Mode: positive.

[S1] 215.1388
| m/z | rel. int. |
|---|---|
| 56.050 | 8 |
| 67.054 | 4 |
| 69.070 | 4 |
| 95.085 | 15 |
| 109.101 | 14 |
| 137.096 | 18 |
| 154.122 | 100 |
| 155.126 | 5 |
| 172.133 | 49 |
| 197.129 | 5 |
The ion is C10H19N2O3+. (p = 1.00). tR 2.9 min.
Peaks: m/z 197.129 C10H17N2O2+; m/z 172.133 C9H18NO2+; m/z 154.122 C9H16NO+; m/z 137.096 C9H13O+; m/z 109.101 C8H13+; m/z 95.085 C7H11+; m/z 69.070 C5H9+; m/z 67.054 C5H7+; m/z 56.050 C3H6N+

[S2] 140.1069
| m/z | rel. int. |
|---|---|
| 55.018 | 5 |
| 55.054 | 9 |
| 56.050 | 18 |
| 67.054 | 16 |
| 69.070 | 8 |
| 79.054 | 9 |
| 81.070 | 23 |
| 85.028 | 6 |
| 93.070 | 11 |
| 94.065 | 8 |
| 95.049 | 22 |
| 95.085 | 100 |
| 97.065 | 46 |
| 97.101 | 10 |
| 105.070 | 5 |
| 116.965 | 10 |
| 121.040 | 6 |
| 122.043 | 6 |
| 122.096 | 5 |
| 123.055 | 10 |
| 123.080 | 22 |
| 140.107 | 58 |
The ion is C8H14NO+. (p = 1.00). tR 2.6 min.
Peaks: m/z 140.107 C8H14NO+ (precursor); m/z 123.080 C8H11O+; m/z 122.096 C8H12N+; m/z 105.070 C8H9+; m/z 97.101 C7H13+; m/z 97.065 C6H9O+; m/z 95.085 C7H11+; m/z 95.049 C6H7O+; m/z 94.065 C6H8N+; m/z 93.070 C7H9+; m/z 81.070 C6H9+; m/z 79.054 C6H7+; m/z 69.070 C5H9+; m/z 67.054 C5H7+; m/z 56.050 C3H6N+; m/z 55.054 C4H7+; m/z 55.018 C3H3O+

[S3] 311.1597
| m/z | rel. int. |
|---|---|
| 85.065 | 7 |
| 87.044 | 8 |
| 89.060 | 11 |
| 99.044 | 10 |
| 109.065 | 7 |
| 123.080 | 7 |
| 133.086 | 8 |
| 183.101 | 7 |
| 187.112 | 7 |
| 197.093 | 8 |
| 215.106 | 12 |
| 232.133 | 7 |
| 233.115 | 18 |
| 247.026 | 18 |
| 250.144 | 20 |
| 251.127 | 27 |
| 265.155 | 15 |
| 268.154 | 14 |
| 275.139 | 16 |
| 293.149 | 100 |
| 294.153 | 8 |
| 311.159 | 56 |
Tentative composition C15H23N2O5+. (p = 0.86). tR 2.8 min.
Peaks: m/z 311.159 C15H23N2O5+ (precursor); m/z 293.149 C15H21N2O4+; m/z 275.139 C15H19N2O3+; m/z 268.154 C14H22NO4+; m/z 265.155 C14H21N2O3+; m/z 250.144 C14H20NO3+; m/z 232.133 C14H18NO2+; m/z 215.106 C14H15O2+; m/z 197.093 C9H13N2O3+; m/z 187.112 C13H15O+; m/z 183.101 C10H15O3+; m/z 133.086 C6H13O3+; m/z 123.080 C8H11O+; m/z 109.065 C7H9O+; m/z 99.044 C5H7O2+; m/z 89.060 C4H9O2+; m/z 87.044 C4H7O2+; m/z 85.065 C5H9O+

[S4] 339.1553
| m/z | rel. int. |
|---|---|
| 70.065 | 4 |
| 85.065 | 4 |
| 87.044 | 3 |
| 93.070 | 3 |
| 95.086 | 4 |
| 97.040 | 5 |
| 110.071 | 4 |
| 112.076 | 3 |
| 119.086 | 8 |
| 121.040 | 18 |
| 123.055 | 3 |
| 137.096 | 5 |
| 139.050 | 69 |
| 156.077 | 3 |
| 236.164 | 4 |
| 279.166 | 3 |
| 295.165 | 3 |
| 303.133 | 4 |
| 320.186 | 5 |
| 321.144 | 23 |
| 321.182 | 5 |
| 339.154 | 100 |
C16H23N2O6+; most likely C16H22N2O6 as [M+H]+. No structure assigned. (p = 0.92). tR 2.8 min.
Peaks: m/z 339.154 C16H23N2O6+ (precursor); m/z 321.144 C16H21N2O5+; m/z 303.133 C16H19N2O4+; m/z 295.165 C15H23N2O4+; m/z 236.164 C14H22NO2+; m/z 139.050 C6H7N2O2+; m/z 137.096 C9H13O+; m/z 123.055 C6H7N2O+; m/z 121.040 C6H5N2O+; m/z 119.086 C9H11+; m/z 112.076 C6H10NO+; m/z 97.040 C4H5N2O+; m/z 95.086 C7H11+; m/z 93.070 C7H9+; m/z 87.044 C4H7O2+; m/z 85.065 C5H9O+; m/z 70.065 C4H8N+

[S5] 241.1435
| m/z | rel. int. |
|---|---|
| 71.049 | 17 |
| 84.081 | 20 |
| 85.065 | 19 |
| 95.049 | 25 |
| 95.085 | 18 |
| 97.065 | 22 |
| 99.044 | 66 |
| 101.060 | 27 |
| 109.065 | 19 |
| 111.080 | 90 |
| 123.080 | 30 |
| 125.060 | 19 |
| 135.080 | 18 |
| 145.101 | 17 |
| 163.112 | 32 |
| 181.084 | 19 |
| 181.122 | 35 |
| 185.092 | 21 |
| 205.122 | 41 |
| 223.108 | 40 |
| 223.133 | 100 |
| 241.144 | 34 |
Ion C13H21O4+; neutral C13H20O4, RDBE 4; structure open. tR 2.6 min.
Peaks: m/z 241.144 C13H21O4+ (precursor); m/z 223.133 C13H19O3+; m/z 205.122 C13H17O2+; m/z 181.122 C11H17O2+; m/z 163.112 C11H15O+; m/z 145.101 C11H13+; m/z 135.080 C9H11O+; m/z 125.060 C7H9O2+; m/z 123.080 C8H11O+; m/z 111.080 C7H11O+; m/z 109.065 C7H9O+; m/z 101.060 C5H9O2+; m/z 99.044 C5H7O2+; m/z 97.065 C6H9O+; m/z 95.085 C7H11+; m/z 95.049 C6H7O+; m/z 85.065 C5H9O+; m/z 71.049 C4H7O+

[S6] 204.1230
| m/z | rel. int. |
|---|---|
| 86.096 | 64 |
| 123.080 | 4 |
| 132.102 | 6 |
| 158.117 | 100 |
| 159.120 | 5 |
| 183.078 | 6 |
The ion is C9H18NO4+. (p = 1.00). tR 2.7 min.
Peaks: m/z 158.117 C8H16NO2+; m/z 132.102 C6H14NO2+; m/z 123.080 C8H11O+; m/z 86.096 C5H12N+

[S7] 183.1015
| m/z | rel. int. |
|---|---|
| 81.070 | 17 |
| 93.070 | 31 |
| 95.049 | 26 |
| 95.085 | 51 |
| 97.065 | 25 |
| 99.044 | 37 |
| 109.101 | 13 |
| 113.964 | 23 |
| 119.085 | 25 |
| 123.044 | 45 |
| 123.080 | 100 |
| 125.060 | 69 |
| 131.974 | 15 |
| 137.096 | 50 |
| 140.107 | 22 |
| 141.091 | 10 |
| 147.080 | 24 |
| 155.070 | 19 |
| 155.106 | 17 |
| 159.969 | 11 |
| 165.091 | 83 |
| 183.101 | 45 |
The ion is C10H15O3+. (p = 1.00). tR 2.6 min.
Peaks: m/z 183.101 C10H15O3+ (precursor); m/z 165.091 C10H13O2+; m/z 155.106 C9H15O2+; m/z 155.070 C8H11O3+; m/z 147.080 C10H11O+; m/z 141.091 C8H13O2+; m/z 137.096 C9H13O+; m/z 125.060 C7H9O2+; m/z 123.080 C8H11O+; m/z 123.044 C7H7O2+; m/z 119.085 C9H11+; m/z 109.101 C8H13+; m/z 99.044 C5H7O2+; m/z 97.065 C6H9O+; m/z 95.085 C7H11+; m/z 95.049 C6H7O+; m/z 93.070 C7H9+; m/z 81.070 C6H9+

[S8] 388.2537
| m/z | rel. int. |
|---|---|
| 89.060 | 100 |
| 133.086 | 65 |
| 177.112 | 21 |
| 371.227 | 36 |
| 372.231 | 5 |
Best structure, with high confidence: Octaethylene glycol, OCCOCCOCCOCCOCCOCCOCCOCCO (C16H34O9, [M+NH4]+). (p = 0.91). tR 2.7 min.
Possible structures for C16H34O9 [M+NH4]+ (probability): Octaethylene glycol, OCCOCCOCCOCCOCCOCCOCCOCCO 91%; not listed 9%
Peaks: m/z 371.227 C16H35O9+; m/z 177.112 C8H17O4+ (piece *CCOCCOCCOCCO); m/z 133.086 C6H13O3+ (piece *CCOCCOCCO); m/z 89.060 C4H9O2+ (piece *CCOCCO)

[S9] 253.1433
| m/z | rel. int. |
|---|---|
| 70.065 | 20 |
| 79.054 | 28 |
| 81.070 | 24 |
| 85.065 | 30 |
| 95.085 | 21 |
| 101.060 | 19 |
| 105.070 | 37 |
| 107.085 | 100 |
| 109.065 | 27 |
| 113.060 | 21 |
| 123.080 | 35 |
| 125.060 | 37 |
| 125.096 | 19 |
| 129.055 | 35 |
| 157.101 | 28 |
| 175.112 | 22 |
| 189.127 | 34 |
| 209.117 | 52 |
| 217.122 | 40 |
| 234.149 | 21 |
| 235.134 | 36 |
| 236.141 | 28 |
Level 4: C14H20O4 | [M+H]+. tR 2.9 min.
Peaks: m/z 236.141 C14H20O3+•; m/z 235.134 C14H19O3+; m/z 217.122 C14H17O2+; m/z 209.117 C12H17O3+; m/z 189.127 C13H17O+; m/z 175.112 C12H15O+; m/z 157.101 C12H13+; m/z 129.055 C6H9O3+; m/z 125.096 C8H13O+; m/z 125.060 C7H9O2+; m/z 123.080 C8H11O+; m/z 113.060 C6H9O2+; m/z 109.065 C7H9O+; m/z 107.085 C8H11+; m/z 105.070 C8H9+; m/z 101.060 C5H9O2+; m/z 95.085 C7H11+; m/z 85.065 C5H9O+; m/z 81.070 C6H9+; m/z 79.054 C6H7+

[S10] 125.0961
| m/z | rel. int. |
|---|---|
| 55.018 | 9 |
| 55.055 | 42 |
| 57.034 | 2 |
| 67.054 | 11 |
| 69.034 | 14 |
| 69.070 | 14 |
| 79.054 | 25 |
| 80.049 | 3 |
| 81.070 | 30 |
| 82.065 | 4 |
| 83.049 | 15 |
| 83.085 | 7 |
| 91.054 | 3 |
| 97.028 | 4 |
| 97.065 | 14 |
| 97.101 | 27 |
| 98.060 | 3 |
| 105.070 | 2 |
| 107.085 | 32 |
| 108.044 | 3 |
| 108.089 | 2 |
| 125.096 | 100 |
The ion is C8H13O+. (p = 1.00). tR 2.9 min.
Peaks: m/z 125.096 C8H13O+ (precursor); m/z 107.085 C8H11+; m/z 97.101 C7H13+; m/z 97.065 C6H9O+; m/z 91.054 C7H7+; m/z 83.085 C6H11+; m/z 83.049 C5H7O+; m/z 81.070 C6H9+; m/z 79.054 C6H7+; m/z 69.070 C5H9+; m/z 69.034 C4H5O+; m/z 67.054 C5H7+; m/z 57.034 C3H5O+; m/z 55.055 C4H7+; m/z 55.018 C3H3O+

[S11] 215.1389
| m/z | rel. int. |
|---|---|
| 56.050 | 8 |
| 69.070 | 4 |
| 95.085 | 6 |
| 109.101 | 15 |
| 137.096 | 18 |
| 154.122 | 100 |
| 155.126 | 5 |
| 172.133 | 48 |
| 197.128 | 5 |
The ion is C10H19N2O3+. (p = 1.00). tR 2.7 min.
Peaks: m/z 197.128 C10H17N2O2+; m/z 172.133 C9H18NO2+; m/z 154.122 C9H16NO+; m/z 137.096 C9H13O+; m/z 109.101 C8H13+; m/z 95.085 C7H11+; m/z 69.070 C5H9+; m/z 56.050 C3H6N+

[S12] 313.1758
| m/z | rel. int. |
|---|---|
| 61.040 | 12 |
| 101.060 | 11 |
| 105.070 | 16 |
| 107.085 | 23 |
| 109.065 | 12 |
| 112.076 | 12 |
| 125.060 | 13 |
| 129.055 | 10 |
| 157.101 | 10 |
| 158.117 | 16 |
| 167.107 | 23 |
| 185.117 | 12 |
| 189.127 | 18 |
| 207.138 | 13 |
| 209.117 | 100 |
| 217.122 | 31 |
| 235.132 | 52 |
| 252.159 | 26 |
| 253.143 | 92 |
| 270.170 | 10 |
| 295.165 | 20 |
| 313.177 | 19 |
Ion C15H25N2O5+; neutral C15H24N2O5, RDBE 5; structure open. tR 3.0 min.
Peaks: m/z 313.177 C15H25N2O5+ (precursor); m/z 295.165 C15H23N2O4+; m/z 270.170 C14H24NO4+; m/z 253.143 C14H21O4+; m/z 252.159 C14H22NO3+; m/z 235.132 C14H19O3+; m/z 217.122 C14H17O2+; m/z 209.117 C12H17O3+; m/z 207.138 C13H19O2+; m/z 189.127 C13H17O+; m/z 185.117 C10H17O3+; m/z 167.107 C10H15O2+; m/z 158.117 C8H16NO2+; m/z 157.101 C12H13+; m/z 129.055 C6H9O3+; m/z 125.060 C7H9O2+; m/z 112.076 C6H10NO+; m/z 109.065 C7H9O+; m/z 107.085 C8H11+; m/z 105.070 C8H9+; m/z 101.060 C5H9O2+

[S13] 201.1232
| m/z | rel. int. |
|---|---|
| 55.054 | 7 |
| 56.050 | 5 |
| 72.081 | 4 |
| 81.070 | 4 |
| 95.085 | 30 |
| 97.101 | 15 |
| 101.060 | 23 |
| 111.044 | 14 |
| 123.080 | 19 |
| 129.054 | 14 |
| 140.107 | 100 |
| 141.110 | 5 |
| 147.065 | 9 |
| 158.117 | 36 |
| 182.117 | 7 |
The ion is C9H17N2O3+. (p = 1.00). tR 2.6 min.
Peaks: m/z 158.117 C8H16NO2+; m/z 140.107 C8H14NO+; m/z 129.054 C6H9O3+; m/z 123.080 C8H11O+; m/z 111.044 C6H7O2+; m/z 101.060 C5H9O2+; m/z 97.101 C7H13+; m/z 95.085 C7H11+; m/z 81.070 C6H9+; m/z 72.081 C4H10N+; m/z 56.050 C3H6N+; m/z 55.054 C4H7+

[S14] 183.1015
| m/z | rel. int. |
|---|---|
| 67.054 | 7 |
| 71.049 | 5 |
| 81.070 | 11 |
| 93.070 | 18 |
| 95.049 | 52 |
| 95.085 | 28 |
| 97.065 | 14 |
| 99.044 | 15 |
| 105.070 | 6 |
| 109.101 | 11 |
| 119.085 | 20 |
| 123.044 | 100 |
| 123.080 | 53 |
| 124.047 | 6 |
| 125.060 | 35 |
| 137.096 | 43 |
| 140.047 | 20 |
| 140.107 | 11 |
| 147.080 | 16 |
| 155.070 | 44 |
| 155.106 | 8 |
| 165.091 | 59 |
The ion is C10H15O3+. (p = 1.00). tR 2.9 min.
Peaks: m/z 165.091 C10H13O2+; m/z 155.106 C9H15O2+; m/z 155.070 C8H11O3+; m/z 147.080 C10H11O+; m/z 140.047 C7H8O3+•; m/z 137.096 C9H13O+; m/z 125.060 C7H9O2+; m/z 123.080 C8H11O+; m/z 123.044 C7H7O2+; m/z 119.085 C9H11+; m/z 109.101 C8H13+; m/z 105.070 C8H9+; m/z 99.044 C5H7O2+; m/z 97.065 C6H9O+; m/z 95.085 C7H11+; m/z 95.049 C6H7O+; m/z 93.070 C7H9+; m/z 81.070 C6H9+; m/z 71.049 C4H7O+; m/z 67.054 C5H7+

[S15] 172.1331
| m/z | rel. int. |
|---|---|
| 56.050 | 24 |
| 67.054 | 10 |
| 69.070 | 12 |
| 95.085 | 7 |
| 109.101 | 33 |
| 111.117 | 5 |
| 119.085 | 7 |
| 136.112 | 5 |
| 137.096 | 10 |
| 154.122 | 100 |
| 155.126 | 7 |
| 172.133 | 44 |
The ion is C9H18NO2+. (p = 1.00). tR 2.8 min.
Peaks: m/z 172.133 C9H18NO2+ (precursor); m/z 154.122 C9H16NO+; m/z 137.096 C9H13O+; m/z 136.112 C9H14N+; m/z 119.085 C9H11+; m/z 111.117 C8H15+; m/z 109.101 C8H13+; m/z 95.085 C7H11+; m/z 69.070 C5H9+; m/z 67.054 C5H7+; m/z 56.050 C3H6N+

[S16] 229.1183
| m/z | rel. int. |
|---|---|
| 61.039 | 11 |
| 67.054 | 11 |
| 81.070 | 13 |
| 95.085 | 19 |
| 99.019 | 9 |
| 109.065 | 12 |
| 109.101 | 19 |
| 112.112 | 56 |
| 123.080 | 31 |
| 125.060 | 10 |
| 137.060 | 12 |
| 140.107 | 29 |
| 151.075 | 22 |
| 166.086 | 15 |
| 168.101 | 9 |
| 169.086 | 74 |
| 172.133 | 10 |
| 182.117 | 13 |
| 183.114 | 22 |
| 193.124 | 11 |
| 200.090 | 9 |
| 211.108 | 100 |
The ion is C10H17N2O4+. (p = 1.00). tR 2.7 min.
Peaks: m/z 211.108 C10H15N2O3+; m/z 169.086 C9H13O3+; m/z 168.101 C9H14NO2+; m/z 166.086 C9H12NO2+; m/z 151.075 C9H11O2+; m/z 140.107 C8H14NO+; m/z 137.060 C8H9O2+; m/z 125.060 C7H9O2+; m/z 123.080 C8H11O+; m/z 112.112 C7H14N+; m/z 109.101 C8H13+; m/z 109.065 C7H9O+; m/z 99.019 C3H3N2O2+; m/z 95.085 C7H11+; m/z 81.070 C6H9+; m/z 67.054 C5H7+

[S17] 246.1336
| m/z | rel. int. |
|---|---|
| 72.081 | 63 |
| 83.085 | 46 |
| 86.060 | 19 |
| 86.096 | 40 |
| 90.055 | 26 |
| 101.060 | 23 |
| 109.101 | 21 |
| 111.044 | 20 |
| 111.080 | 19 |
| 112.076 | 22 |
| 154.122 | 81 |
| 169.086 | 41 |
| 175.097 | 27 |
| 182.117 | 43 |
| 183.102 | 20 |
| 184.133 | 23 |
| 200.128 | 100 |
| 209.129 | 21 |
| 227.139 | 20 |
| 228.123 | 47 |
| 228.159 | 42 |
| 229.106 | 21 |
C11H20NO5+; most likely C11H19NO5 as [M+H]+. No structure assigned. (p = 0.90). tR 2.7 min.
Peaks: m/z 228.123 C11H18NO4+; m/z 200.128 C10H18NO3+; m/z 184.133 C10H18NO2+; m/z 183.102 C10H15O3+; m/z 182.117 C10H16NO2+; m/z 175.097 C8H15O4+; m/z 169.086 C9H13O3+; m/z 154.122 C9H16NO+; m/z 112.076 C6H10NO+; m/z 111.080 C7H11O+; m/z 111.044 C6H7O2+; m/z 109.101 C8H13+; m/z 101.060 C5H9O2+; m/z 90.055 C3H8NO2+; m/z 86.096 C5H12N+; m/z 86.060 C4H8NO+; m/z 83.085 C6H11+; m/z 72.081 C4H10N+

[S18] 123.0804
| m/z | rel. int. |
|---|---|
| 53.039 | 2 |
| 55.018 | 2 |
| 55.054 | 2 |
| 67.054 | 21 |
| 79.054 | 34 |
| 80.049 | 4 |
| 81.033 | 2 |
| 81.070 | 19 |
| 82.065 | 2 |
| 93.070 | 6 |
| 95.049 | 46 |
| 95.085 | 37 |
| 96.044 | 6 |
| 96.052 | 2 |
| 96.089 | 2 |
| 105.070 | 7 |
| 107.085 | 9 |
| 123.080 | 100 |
The ion is C8H11O+. (p = 1.00). tR 2.5 min.
Peaks: m/z 123.080 C8H11O+ (precursor); m/z 105.070 C8H9+; m/z 95.085 C7H11+; m/z 95.049 C6H7O+; m/z 93.070 C7H9+; m/z 81.070 C6H9+; m/z 81.033 C5H5O+; m/z 79.054 C6H7+; m/z 67.054 C5H7+; m/z 55.054 C4H7+; m/z 55.018 C3H3O+; m/z 53.039 C4H5+

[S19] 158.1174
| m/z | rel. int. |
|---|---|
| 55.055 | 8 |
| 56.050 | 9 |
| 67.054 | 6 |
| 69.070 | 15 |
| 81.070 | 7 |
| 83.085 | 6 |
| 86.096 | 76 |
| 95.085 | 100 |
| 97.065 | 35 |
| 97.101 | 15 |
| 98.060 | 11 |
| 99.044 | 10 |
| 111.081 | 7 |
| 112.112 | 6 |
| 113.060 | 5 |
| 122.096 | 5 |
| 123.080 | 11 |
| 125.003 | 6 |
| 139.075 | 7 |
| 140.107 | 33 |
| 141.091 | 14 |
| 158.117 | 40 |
The ion is C8H16NO2+. Possibly formed in the source. (p = 0.99). tR 2.7 min.
Peaks: m/z 158.117 C8H16NO2+ (precursor); m/z 141.091 C8H13O2+; m/z 140.107 C8H14NO+; m/z 123.080 C8H11O+; m/z 122.096 C8H12N+; m/z 113.060 C6H9O2+; m/z 112.112 C7H14N+; m/z 111.081 C7H11O+; m/z 99.044 C5H7O2+; m/z 98.060 C5H8NO+; m/z 97.101 C7H13+; m/z 97.065 C6H9O+; m/z 95.085 C7H11+; m/z 86.096 C5H12N+; m/z 83.085 C6H11+; m/z 81.070 C6H9+; m/z 69.070 C5H9+; m/z 67.054 C5H7+; m/z 56.050 C3H6N+; m/z 55.055 C4H7+

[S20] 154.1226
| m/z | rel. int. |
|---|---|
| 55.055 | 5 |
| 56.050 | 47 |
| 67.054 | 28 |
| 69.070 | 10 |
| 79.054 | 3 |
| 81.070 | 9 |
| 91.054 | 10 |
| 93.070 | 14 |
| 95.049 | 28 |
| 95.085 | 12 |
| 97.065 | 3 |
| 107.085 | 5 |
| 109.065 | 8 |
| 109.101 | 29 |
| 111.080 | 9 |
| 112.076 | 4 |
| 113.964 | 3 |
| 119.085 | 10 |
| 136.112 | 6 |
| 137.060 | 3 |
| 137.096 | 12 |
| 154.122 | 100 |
The ion is C9H16NO+. (p = 1.00). tR 2.9 min.
Peaks: m/z 154.122 C9H16NO+ (precursor); m/z 137.096 C9H13O+; m/z 136.112 C9H14N+; m/z 119.085 C9H11+; m/z 112.076 C6H10NO+; m/z 111.080 C7H11O+; m/z 109.101 C8H13+; m/z 109.065 C7H9O+; m/z 107.085 C8H11+; m/z 97.065 C6H9O+; m/z 95.085 C7H11+; m/z 95.049 C6H7O+; m/z 93.070 C7H9+; m/z 91.054 C7H7+; m/z 81.070 C6H9+; m/z 79.054 C6H7+; m/z 69.070 C5H9+; m/z 67.054 C5H7+; m/z 56.050 C3H6N+; m/z 55.055 C4H7+

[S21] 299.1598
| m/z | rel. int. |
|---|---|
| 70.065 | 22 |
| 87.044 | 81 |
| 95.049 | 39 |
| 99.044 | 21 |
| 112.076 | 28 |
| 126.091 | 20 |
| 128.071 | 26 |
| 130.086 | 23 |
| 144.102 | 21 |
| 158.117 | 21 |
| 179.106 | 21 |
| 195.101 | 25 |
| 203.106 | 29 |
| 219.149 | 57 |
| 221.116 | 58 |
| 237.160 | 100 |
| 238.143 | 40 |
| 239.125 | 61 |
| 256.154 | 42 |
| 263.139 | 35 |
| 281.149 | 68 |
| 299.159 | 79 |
Tentative composition C14H23N2O5+. (p = 0.87). tR 2.6 min.
Peaks: m/z 299.159 C14H23N2O5+ (precursor); m/z 281.149 C14H21N2O4+; m/z 263.139 C14H19N2O3+; m/z 256.154 C13H22NO4+; m/z 238.143 C13H20NO3+; m/z 237.160 C13H21N2O2+; m/z 219.149 C13H19N2O+; m/z 203.106 C13H15O2+; m/z 195.101 C11H15O3+; m/z 179.106 C11H15O2+; m/z 158.117 C8H16NO2+; m/z 144.102 C7H14NO2+; m/z 130.086 C6H12NO2+; m/z 128.071 C6H10NO2+; m/z 126.091 C7H12NO+; m/z 112.076 C6H10NO+; m/z 99.044 C5H7O2+; m/z 95.049 C6H7O+; m/z 87.044 C4H7O2+; m/z 70.065 C4H8N+

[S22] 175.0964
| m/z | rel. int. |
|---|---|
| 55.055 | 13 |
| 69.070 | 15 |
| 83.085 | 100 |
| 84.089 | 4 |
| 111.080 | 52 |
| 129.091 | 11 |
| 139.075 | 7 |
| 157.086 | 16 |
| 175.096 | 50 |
The ion is C8H15O4+. Possibly formed in the source. (p = 1.00). tR 2.8 min.
Peaks: m/z 175.096 C8H15O4+ (precursor); m/z 157.086 C8H13O3+; m/z 139.075 C8H11O2+; m/z 129.091 C7H13O2+; m/z 111.080 C7H11O+; m/z 83.085 C6H11+; m/z 69.070 C5H9+; m/z 55.055 C4H7+

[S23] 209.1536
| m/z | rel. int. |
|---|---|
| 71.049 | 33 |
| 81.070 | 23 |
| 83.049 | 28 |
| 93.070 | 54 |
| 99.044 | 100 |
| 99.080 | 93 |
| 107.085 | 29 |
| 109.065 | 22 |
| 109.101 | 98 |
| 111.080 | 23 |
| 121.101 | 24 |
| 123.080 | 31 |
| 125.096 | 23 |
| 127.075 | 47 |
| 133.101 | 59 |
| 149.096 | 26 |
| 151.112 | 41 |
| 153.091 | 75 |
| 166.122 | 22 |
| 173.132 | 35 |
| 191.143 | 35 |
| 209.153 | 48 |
Formula only (level 4): ion C13H21O2+; adduct uncertain. tR 2.9 min.
Peaks: m/z 209.153 C13H21O2+ (precursor); m/z 191.143 C13H19O+; m/z 173.132 C13H17+; m/z 153.091 C9H13O2+; m/z 151.112 C10H15O+; m/z 149.096 C10H13O+; m/z 133.101 C10H13+; m/z 127.075 C7H11O2+; m/z 125.096 C8H13O+; m/z 123.080 C8H11O+; m/z 121.101 C9H13+; m/z 111.080 C7H11O+; m/z 109.101 C8H13+; m/z 109.065 C7H9O+; m/z 107.085 C8H11+; m/z 99.080 C6H11O+; m/z 99.044 C5H7O2+; m/z 93.070 C7H9+; m/z 83.049 C5H7O+; m/z 81.070 C6H9+; m/z 71.049 C4H7O+

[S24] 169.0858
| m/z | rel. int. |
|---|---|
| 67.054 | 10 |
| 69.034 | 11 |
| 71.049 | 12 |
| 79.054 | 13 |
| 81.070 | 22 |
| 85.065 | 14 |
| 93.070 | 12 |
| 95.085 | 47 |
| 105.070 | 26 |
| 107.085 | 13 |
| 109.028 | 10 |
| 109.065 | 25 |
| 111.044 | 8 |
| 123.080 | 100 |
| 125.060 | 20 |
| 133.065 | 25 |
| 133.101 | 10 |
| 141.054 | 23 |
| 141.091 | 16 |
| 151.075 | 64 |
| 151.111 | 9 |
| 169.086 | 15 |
The ion is C9H13O3+. (p = 1.00). tR 2.6 min.
Peaks: m/z 169.086 C9H13O3+ (precursor); m/z 151.075 C9H11O2+; m/z 141.091 C8H13O2+; m/z 141.054 C7H9O3+; m/z 133.065 C9H9O+; m/z 125.060 C7H9O2+; m/z 123.080 C8H11O+; m/z 111.044 C6H7O2+; m/z 109.065 C7H9O+; m/z 109.028 C6H5O2+; m/z 107.085 C8H11+; m/z 105.070 C8H9+; m/z 95.085 C7H11+; m/z 93.070 C7H9+; m/z 85.065 C5H9O+; m/z 81.070 C6H9+; m/z 79.054 C6H7+; m/z 71.049 C4H7O+; m/z 69.034 C4H5O+; m/z 67.054 C5H7+

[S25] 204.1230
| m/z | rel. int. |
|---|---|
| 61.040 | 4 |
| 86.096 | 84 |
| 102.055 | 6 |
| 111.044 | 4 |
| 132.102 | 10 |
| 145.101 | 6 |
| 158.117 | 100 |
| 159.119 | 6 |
The ion is C9H18NO4+. Class: Carboxylic acids and derivatives. (p = 1.00). tR 2.8 min.
Peaks: m/z 158.117 C8H16NO2+; m/z 132.102 C6H14NO2+; m/z 111.044 C6H7O2+; m/z 102.055 C4H8NO2+; m/z 86.096 C5H12N+

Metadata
Source given for the study: built environment
Acquired on: Q Exactive
Study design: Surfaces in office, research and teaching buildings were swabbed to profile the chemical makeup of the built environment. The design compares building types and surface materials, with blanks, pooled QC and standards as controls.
Material: metal surface swab
Extract: 50% ethanol
Setting: research building
Method: C18 positive ESI Q Exactive Plus
Surface location: door_handle_lab
Title: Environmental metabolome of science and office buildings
Tags: built environment
Repository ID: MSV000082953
